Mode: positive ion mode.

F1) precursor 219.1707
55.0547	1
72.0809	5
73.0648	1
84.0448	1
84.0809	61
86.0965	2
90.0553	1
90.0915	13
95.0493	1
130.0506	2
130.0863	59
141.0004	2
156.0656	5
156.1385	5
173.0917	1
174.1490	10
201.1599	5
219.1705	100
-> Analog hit: Lys-C8:0 | CCCCCCCC(=O)NC(CCCCN)C(=O)O | [M+H]+ | delta -54.0470 | -C4H6. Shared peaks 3, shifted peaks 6. Likely C10H22N2O3, observed as [M+H]+. Treat the relationship as a lead only. Eluted at 9.1 min. Collision energy 30.
Peak assignments: 219.1705 C10H23N2O3+ precursor; 201.1599 C10H21N2O2+; 174.1490 C9H20NO2+; 156.1385 C9H18NO+; 130.0863 C6H12NO2+; 90.0915 C4H12NO+; 86.0965 C5H12N+; 84.0809 C5H10N+; 84.0448 C4H6NO+; 72.0809 C4H10N+; 55.0547 C4H7+

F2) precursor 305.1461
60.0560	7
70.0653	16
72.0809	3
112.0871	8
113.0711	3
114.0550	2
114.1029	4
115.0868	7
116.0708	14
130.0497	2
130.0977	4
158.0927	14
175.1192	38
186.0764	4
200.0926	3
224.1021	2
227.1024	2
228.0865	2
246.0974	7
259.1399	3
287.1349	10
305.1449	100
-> Ion C11H21N4O6+, likely [M+H]+ of C11H20N4O6; structure open. (p = 1.00). Eluted at 9.2 min. Collision energy 30.
Peak assignments: 305.1449 C11H21N4O6+ precursor; 287.1349 C11H19N4O5+; 259.1399 C10H19N4O4+; 246.0974 C10H16NO6+; 228.0865 C10H14NO5+; 227.1024 C10H15N2O4+; 200.0926 C9H14NO4+; 186.0764 C8H12NO4+; 175.1192 C6H15N4O2+; 158.0927 C6H12N3O2+; 130.0977 C5H12N3O+; 130.0497 C5H8NO3+; 116.0708 C5H10NO2+; 115.0868 C5H11N2O+; 114.1029 C5H12N3+; 114.0550 C5H8NO2+; 113.0711 C5H9N2O+; 112.0871 C5H10N3+; 72.0809 C4H10N+; 70.0653 C4H8N+

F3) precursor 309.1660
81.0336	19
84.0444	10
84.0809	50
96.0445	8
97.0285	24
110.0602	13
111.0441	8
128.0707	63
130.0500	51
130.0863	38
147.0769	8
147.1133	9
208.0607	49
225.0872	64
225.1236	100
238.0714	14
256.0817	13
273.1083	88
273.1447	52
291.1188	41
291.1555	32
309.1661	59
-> Ion C12H25N2O7+, likely [M+H]+ of C12H24N2O7; structure open. (p = 0.97). Eluted at 9.9 min. Collision energy 30.
Peak assignments: 309.1661 C12H25N2O7+ precursor; 291.1555 C12H23N2O6+; 273.1447 C12H21N2O5+; 225.1236 C11H17N2O3+; 225.0872 C10H13N2O4+; 147.1133 C6H15N2O2+; 147.0769 C5H11N2O3+; 130.0863 C6H12NO2+; 130.0500 C5H8NO3+; 128.0707 C6H10NO2+; 111.0441 C6H7O2+; 110.0602 C6H8NO+; 97.0285 C5H5O2+; 96.0445 C5H6NO+; 84.0809 C5H10N+; 84.0444 C4H6NO+; 81.0336 C5H5O+
Ranked candidates for C12H24N2O7 [M+H]+: fructosyl-lysine, NC(CCCCNCC(=O)C(O)C(O)C(O)CO)C(=O)O (27%); e-Fructoselysine, NC(CCCCNCC1(O)OC(CO)C(O)C1O)C(=O)O (4%); other (69%)

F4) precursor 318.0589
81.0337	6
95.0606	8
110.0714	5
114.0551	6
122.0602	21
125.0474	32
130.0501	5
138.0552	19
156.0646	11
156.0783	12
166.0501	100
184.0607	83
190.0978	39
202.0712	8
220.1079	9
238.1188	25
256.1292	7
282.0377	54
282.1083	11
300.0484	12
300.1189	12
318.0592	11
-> Ion C8H17NO10P+, likely [M+H]+ of C8H16NO10P; structure open. (p = 0.97). Eluted at 10.0 min. Collision energy 30.
Peak assignments: 318.0592 C8H17NO10P+ precursor; 300.0484 C8H15NO9P+; 282.0377 C8H13NO8P+; 166.0501 C8H8NO3+; 156.0783 C4H15NO3P+; 138.0552 C7H8NO2+; 130.0501 C5H8NO3+; 125.0474 C6H7NO2+•; 122.0602 C7H8NO+; 114.0551 C5H8NO2+; 81.0337 C5H5O+

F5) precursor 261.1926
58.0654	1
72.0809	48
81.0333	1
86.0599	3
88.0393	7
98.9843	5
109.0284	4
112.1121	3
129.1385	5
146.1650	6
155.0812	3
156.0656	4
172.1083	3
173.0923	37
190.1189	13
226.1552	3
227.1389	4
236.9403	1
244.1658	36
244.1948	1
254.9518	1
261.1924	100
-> Ion C11H25N4O3+, likely [M+H]+ of C11H24N4O3; structure open. Likely class: Carboxylic acids and derivatives. (p = 1.00). Eluted at 10.1 min. Collision energy 30.
Peak assignments: 261.1924 C11H25N4O3+ precursor; 244.1658 C11H22N3O3+; 226.1552 C11H20N3O2+; 190.1189 C7H16N3O3+; 173.0923 C7H13N2O3+; 172.1083 C7H14N3O2+; 146.1650 C7H20N3+; 129.1385 C7H17N2+; 112.1121 C7H14N+; 109.0284 C6H5O2+; 88.0393 C3H6NO2+; 86.0599 C4H8NO+; 72.0809 C4H10N+
Ranked candidates for C11H24N4O3 [M+H]+: NCCCCNCCCNC(=O)C(N)CC(=O)O (in silico) (16%); other (84%)

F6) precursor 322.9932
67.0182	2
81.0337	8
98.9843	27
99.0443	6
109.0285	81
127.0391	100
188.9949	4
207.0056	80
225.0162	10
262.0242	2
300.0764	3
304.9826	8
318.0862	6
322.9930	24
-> The ion is C6H13O11P2+. Likely class: Organooxygen compounds. (p = 1.00). Eluted at 10.2 min. Collision energy 30.
Peak assignments: 322.9930 C6H13O11P2+ precursor; 304.9826 C6H11O10P2+; 225.0162 C6H10O7P+; 127.0391 C6H7O3+; 109.0285 C6H5O2+; 99.0443 C5H7O2+; 98.9843 H4O4P+; 81.0337 C5H5O+
Ranked candidates for C6H14O12P2 [M+H-H2O]+: Fosfructose, O=P(O)(O)OCC1OC(O)(COP(=O)(O)O)C(O)C1O (30%); 1,6-di-O-phosphono-fructose, O=C(COP(=O)(O)O)C(O)C(O)C(O)COP(=O)(O)O (7%); other (63%)

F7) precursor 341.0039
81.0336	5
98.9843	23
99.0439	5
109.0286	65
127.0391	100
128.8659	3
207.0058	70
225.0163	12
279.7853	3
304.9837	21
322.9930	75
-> Ion C6H15O12P2+, likely [M+H]+ of C6H14O12P2; structure open. Likely class: Organooxygen compounds. (p = 0.97). Eluted at 10.2 min. Collision energy 30.
Peak assignments: 322.9930 C6H13O11P2+; 127.0391 C6H7O3+; 109.0286 C6H5O2+; 99.0439 C5H7O2+; 98.9843 H4O4P+; 81.0336 C5H5O+
Ranked candidates for C6H14O12P2 [M+H]+: 1,6-di-O-phosphono-fructose, O=C(COP(=O)(O)O)C(O)C(O)C(O)COP(=O)(O)O (16%); Fosfructose, O=P(O)(O)OCC1OC(O)(COP(=O)(O)O)C(O)C1O (14%); 1D-Myo-inositol 1,3-bisphosphate, O=P(O)(O)OC1C(O)C(O)C(O)C(OP(=O)(O)O)C1O (9%); Glucose-1,6-diphosphate, O=P(O)(O)OCC1OC(OP(=O)(O)O)C(O)C(O)C1O (7%); O=P(O)(O)OCC1OC(O)C(OP(=O)(O)O)C(O)C1O (in silico) (4%); other (50%)

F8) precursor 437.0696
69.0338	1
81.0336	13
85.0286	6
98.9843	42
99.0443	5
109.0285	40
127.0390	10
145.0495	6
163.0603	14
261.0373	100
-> Ion C12H22O15P+, likely [M+H]+ of C12H21O15P; structure open. Likely class: Organooxygen compounds. (p = 0.99). Eluted at 10.5 min. Collision energy 30.
Peak assignments: 261.0373 C6H14O9P+; 163.0603 C6H11O5+; 145.0495 C6H9O4+; 127.0390 C6H7O3+; 109.0285 C6H5O2+; 99.0443 C5H7O2+; 98.9843 H4O4P+; 85.0286 C4H5O2+; 81.0336 C5H5O+
Ranked candidates for C12H21O15P [M+H]+: O=C(O)C1OC(OC2C(O)C(O)C(O)C(OP(=O)(O)O)C2O)C(O)C(O)C1O (in silico) (6%); O=C(O)C1OC(OC2C(O)C(O)C(O)C(O)C2OP(=O)(O)O)C(O)C(O)C1O (in silico) (5%); other (89%)

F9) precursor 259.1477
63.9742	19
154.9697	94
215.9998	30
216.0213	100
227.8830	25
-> Not annotated. Eluted at 12.0 min. Collision energy 30.

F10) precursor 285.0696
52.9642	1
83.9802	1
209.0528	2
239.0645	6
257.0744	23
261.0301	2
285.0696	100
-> Ion C9H14N2NaO7+, likely [M+Na]+ of C9H14N2O7; structure open. Likely class: Carboxylic acids and derivatives. Another ion of the same compound would help confirm this. (p = 0.91). Eluted at 12.6 min. Collision energy 30.
Peak assignments: 285.0696 C9H14N2NaO7+ precursor; 257.0744 C8H14N2NaO6+; 239.0645 C8H12N2NaO5+; 209.0528 C7H10N2NaO4+

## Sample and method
Organism or sample type: Arabidopsis thaliana
Instrument: Thermo Q Exactive HF hybrid Orbitrap
Method: HILIC amide, positive mode
Material: plant tissue
Title: Arabidopsis Nit1 knockout metabolomics
